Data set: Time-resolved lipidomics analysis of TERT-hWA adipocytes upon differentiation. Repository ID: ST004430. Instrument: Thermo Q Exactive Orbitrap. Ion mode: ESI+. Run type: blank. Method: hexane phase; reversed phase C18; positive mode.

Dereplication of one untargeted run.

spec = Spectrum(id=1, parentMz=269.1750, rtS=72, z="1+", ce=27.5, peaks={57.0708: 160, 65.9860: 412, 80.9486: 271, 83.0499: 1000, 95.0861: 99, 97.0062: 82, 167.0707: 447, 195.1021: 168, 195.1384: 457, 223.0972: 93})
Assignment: Ion formula C15H25O4+; adduct and structure open. Estimated probability 0.90.
Peak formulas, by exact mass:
- m/z 57.0708 C4H9+
- m/z 83.0499 C5H7O+
- m/z 95.0861 C7H11+
- m/z 167.0707 C9H11O3+
- m/z 195.1021 C11H15O3+ (C4H10O lost)
- m/z 195.1384 C12H19O2+ (C3H6O2 lost)

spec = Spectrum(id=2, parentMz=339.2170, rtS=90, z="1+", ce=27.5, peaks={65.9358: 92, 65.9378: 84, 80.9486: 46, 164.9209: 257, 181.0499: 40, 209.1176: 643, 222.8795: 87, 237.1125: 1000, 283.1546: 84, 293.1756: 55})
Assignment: Ion C19H31O5+, likely [M+H]+ of C19H30O5; structure open. Estimated probability 0.92.
Peak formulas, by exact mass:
- m/z 181.0499 C9H9O4+
- m/z 209.1176 C12H17O3+
- m/z 237.1125 C13H17O4+
- m/z 283.1546 C15H23O5+ (C4H8 lost)
- m/z 293.1756 C17H25O4+ (C2H6O lost)

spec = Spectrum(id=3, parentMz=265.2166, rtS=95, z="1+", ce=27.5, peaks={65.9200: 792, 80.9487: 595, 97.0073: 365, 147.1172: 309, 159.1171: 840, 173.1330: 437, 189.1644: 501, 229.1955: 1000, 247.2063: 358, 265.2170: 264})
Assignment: Ion formula C17H29O2+; adduct and structure open. Estimated probability 0.95.
Peak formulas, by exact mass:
- m/z 147.1172 C11H15+
- m/z 189.1644 C14H21+ (C3H8O2 lost)
- m/z 229.1955 C17H25+ (2 H2O lost)
- m/z 247.2063 C17H27O+ (H2O lost)
- m/z 265.2170 C17H29O2+ precursor

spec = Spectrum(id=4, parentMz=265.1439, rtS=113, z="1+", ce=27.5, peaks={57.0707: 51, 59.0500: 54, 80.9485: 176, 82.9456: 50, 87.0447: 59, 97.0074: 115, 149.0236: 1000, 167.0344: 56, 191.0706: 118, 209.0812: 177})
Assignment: Ion C15H21O4+, likely [M+H]+ of C15H20O4; structure open. Estimated probability 0.98.
Peak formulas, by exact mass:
- m/z 57.0707 C4H9+
- m/z 59.0500 C3H7O+
- m/z 87.0447 C4H7O2+
- m/z 149.0236 C8H5O3+
- m/z 167.0344 C8H7O4+ (C7H14 lost)
- m/z 191.0706 C11H11O3+ (C4H10O lost)
- m/z 209.0812 C11H13O4+ (C4H8 lost)

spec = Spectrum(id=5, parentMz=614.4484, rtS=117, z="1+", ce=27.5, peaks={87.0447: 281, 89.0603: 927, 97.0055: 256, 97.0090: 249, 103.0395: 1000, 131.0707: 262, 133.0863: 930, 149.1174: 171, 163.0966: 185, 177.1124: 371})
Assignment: Ion C30H64NO11+, likely [M+NH4]+ of C30H60O11; structure open. Estimated probability 0.95.
Peak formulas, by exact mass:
- m/z 87.0447 C4H7O2+
- m/z 89.0603 C4H9O2+
- m/z 103.0395 C4H7O3+
- m/z 131.0707 C6H11O3+
- m/z 133.0863 C6H13O3+
- m/z 149.1174 C7H17O3+
- m/z 163.0966 C7H15O4+
- m/z 177.1124 C8H17O4+
Candidates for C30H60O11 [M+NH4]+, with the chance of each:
- CCCCCCCCCCCCOCCOCCOCCOCCOCCOCCOCCOCCOCC(=O)O, p=10%
- CCCCCCCCOCCOCCOCCOCCOCCOCCOCCOCCOCC(=O)OC(C)(C)C, p=8%
- none of these, p=82%

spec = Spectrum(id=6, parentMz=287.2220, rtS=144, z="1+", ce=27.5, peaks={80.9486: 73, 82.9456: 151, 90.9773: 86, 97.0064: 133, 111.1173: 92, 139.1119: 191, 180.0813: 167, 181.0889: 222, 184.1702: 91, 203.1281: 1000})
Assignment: Ion C16H31O4+, likely [M+H]+ of C16H30O4; structure open. Estimated probability 0.94.
Peak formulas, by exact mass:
- m/z 111.1173 C8H15+
- m/z 139.1119 C9H15O+
- m/z 203.1281 C10H19O4+ (C6H12 lost)

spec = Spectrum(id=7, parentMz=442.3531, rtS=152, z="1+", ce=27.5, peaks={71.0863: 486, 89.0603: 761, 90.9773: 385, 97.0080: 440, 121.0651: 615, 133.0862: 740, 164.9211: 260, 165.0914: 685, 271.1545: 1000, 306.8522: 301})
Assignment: Ion formula C25H48NO5+; adduct and structure open. Estimated probability 0.99.
Peak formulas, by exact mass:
- m/z 71.0863 C5H11+
- m/z 121.0651 C8H9O+
- m/z 165.0914 C10H13O2+
- m/z 271.1545 C14H23O5+

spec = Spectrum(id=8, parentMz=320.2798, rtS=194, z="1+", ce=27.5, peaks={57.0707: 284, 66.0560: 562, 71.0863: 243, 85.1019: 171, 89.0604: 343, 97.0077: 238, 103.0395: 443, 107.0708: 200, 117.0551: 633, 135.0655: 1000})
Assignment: Ion C17H38NO4+, likely [M+NH4]+ of C17H34O4; structure open. Estimated probability 0.96.
Peak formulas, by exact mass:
- m/z 57.0707 C4H9+
- m/z 71.0863 C5H11+
- m/z 85.1019 C6H13+
- m/z 103.0395 C4H7O3+
- m/z 107.0708 C4H11O3+
- m/z 117.0551 C5H9O3+
- m/z 135.0655 C5H11O4+
Candidates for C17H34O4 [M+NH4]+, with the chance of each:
- dodecyl 2-(2-methoxyethoxy)acetate, CCCCCCCCCCCCOC(=O)COCCOC, p=15%
- none of these, p=85%

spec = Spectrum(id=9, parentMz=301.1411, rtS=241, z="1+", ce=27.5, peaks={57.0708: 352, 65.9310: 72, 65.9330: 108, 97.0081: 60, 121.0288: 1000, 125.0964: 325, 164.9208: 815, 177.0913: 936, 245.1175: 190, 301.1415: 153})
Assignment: Ion C16H22NaO4+, likely [M+Na]+ of C16H22O4; structure open. This ion alone may not settle the call. Estimated probability 0.90.
Peak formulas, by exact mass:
- m/z 57.0708 C4H9+
- m/z 121.0288 C7H5O2+
- m/z 125.0964 C8H13O+
- m/z 177.0913 C11H13O2+
- m/z 245.1175 C15H17O3+ (CH5NaO lost)
- m/z 301.1415 C16H22NaO4+ precursor

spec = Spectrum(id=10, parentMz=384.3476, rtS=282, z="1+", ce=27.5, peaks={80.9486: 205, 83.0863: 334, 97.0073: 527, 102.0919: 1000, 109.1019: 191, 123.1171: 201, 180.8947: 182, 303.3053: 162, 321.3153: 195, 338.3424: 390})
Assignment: Ion formula C23H46NO3+; adduct and structure open. Estimated probability 0.99.
Peak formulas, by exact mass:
- m/z 83.0863 C6H11+
- m/z 102.0919 C5H12NO+
- m/z 109.1019 C8H13+
- m/z 123.1171 C9H15+
- m/z 303.3053 C22H39+ (CH7NO3 lost)
- m/z 321.3153 C22H41O+ (CH5NO2 lost)
- m/z 338.3424 C22H44NO+ (CH2O2 lost)

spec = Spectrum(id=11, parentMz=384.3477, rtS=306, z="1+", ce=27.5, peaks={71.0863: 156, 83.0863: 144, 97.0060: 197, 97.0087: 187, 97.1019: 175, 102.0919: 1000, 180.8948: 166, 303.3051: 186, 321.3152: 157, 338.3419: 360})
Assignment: Ion formula C23H46NO3+; adduct and structure open. Estimated probability 0.99.
Peak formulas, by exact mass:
- m/z 71.0863 C5H11+
- m/z 83.0863 C6H11+
- m/z 97.1019 C7H13+
- m/z 102.0919 C5H12NO+
- m/z 303.3051 C22H39+ (CH7NO3 lost)
- m/z 321.3152 C22H41O+ (CH5NO2 lost)
- m/z 338.3419 C22H44NO+ (CH2O2 lost)

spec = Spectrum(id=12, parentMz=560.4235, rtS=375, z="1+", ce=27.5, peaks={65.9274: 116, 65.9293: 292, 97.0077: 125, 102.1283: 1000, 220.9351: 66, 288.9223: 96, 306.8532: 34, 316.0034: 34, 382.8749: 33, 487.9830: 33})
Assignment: No annotation.

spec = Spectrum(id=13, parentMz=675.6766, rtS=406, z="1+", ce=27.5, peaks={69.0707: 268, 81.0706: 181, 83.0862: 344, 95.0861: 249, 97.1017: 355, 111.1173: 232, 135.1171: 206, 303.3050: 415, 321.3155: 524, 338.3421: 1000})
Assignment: Ion formula C44H87N2O2+; adduct and structure open. Estimated probability 0.99.
Peak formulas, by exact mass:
- m/z 69.0707 C5H9+
- m/z 81.0706 C6H9+
- m/z 83.0862 C6H11+
- m/z 95.0861 C7H11+
- m/z 97.1017 C7H13+
- m/z 111.1173 C8H15+
- m/z 135.1171 C10H15+
- m/z 303.3050 C22H39+
- m/z 321.3155 C22H41O+
- m/z 338.3421 C22H44NO+

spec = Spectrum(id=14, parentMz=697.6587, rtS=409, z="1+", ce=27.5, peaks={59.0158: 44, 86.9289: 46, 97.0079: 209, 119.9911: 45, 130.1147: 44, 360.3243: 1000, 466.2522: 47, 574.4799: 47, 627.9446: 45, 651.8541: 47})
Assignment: Ion formula C44H86N2NaO2+; adduct and structure open. This ion alone may not settle the call. Estimated probability 0.97.
Peak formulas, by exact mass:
- m/z 360.3243 C22H43NNaO+

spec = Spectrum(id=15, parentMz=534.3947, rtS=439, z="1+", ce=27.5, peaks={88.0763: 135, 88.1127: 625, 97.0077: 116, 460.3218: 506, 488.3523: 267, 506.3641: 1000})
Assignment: The ion is best explained as C35H52NO3+.
Peak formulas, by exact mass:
- m/z 88.0763 C4H10NO+
- m/z 88.1127 C5H14N+
- m/z 460.3218 C31H42NO2+ (C4H10O lost)
- m/z 488.3523 C33H46NO2+ (C2H6O lost)
- m/z 506.3641 C33H48NO3+ (C2H4 lost)

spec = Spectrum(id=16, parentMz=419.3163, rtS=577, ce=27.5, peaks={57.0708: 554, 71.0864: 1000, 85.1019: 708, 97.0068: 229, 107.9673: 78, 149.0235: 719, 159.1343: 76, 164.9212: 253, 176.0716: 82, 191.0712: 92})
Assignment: Unknown.

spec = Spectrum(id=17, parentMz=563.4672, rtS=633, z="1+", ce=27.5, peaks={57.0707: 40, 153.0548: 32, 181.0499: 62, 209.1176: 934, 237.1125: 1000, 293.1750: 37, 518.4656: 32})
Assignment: Ion C35H63O5+, likely [M+H]+ of C35H62O5; structure open. Estimated probability 0.96.
Peak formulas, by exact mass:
- m/z 181.0499 C9H9O4+
- m/z 209.1176 C12H17O3+
- m/z 237.1125 C13H17O4+

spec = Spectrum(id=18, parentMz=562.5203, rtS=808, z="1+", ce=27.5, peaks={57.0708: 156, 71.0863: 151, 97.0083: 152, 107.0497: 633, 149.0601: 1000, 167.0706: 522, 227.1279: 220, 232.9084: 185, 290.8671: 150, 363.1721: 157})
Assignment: Ion C36H68NO3+, likely [M+NH4]+ of C36H64O3; structure open. Estimated probability 0.98.
Peak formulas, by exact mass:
- m/z 57.0708 C4H9+
- m/z 71.0863 C5H11+
- m/z 107.0497 C7H7O+
- m/z 149.0601 C9H9O2+
- m/z 167.0706 C9H11O3+
Candidates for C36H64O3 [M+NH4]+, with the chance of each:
- CCCCCCCCCCCCCCCCCCCCCCCCCCCOC(=O)CCc1ccc(O)cc1 (in silico), p=9%
- nonadecyl 3-(3,5-ditert-butyl-4-hydroxyphenyl)propanoate, CCCCCCCCCCCCCCCCCCCOC(=O)CCc1cc(C(C)(C)C)c(O)c(C(C)(C)C)c1 (in silico), p=4%
- CCCCCCCCCCCCCCCCCCOC(=O)CCc1cc(C(C)(C)C)c(O)c(C(C)(C)CC)c1, p=3%
- CCCCCCCCCCCCCCCCCC(C)OC(=O)CCc1cc(C(C)(C)C)c(O)c(C(C)(C)C)c1, p=3%
- none of these, p=81%

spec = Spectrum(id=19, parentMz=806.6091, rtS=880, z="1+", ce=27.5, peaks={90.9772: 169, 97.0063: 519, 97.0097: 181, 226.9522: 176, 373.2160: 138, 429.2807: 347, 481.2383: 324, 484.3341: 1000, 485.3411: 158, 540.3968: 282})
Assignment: Unassigned.

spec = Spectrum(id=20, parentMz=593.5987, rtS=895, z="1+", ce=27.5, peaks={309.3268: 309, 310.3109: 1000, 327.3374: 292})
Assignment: Ion formula C38H77N2O2+; adduct and structure open. Estimated probability 1.00.
Peak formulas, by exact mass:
- m/z 309.3268 C20H41N2+
- m/z 310.3109 C20H40NO+
- m/z 327.3374 C20H43N2O+
